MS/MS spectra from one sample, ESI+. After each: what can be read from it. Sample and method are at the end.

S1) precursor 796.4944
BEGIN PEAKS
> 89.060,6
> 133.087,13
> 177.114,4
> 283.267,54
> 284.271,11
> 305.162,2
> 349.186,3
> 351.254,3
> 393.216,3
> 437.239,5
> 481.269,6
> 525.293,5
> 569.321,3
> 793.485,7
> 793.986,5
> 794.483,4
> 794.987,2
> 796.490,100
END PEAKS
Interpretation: Unassigned. Eluted at 458 s.

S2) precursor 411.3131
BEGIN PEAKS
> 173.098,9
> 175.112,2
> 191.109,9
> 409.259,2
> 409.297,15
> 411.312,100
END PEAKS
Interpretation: Unknown. Eluted at 520 s.

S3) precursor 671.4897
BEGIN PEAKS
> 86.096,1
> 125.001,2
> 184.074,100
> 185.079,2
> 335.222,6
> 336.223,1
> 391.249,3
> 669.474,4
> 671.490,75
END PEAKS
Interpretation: Unknown. Eluted at 570 s.

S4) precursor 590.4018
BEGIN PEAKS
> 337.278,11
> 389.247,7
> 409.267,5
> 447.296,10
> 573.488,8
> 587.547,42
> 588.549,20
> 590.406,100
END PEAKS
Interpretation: No confident match or formula. Eluted at 628 s.

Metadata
Source given for the study: food metagenome
Instrument: maXis
Preparation in this study: Foods extracted in ethanol; C18 reversed-phase UHPLC on a Bruker maXis Impact, positive polarity LC-MS/MS.
Run details: method: C18 RP-UHPLC, positive mode, maXis Impact; dose: 10x dilution; material: food; extract: ethanol
Data set: FOOD Project - Plate 1
Tags: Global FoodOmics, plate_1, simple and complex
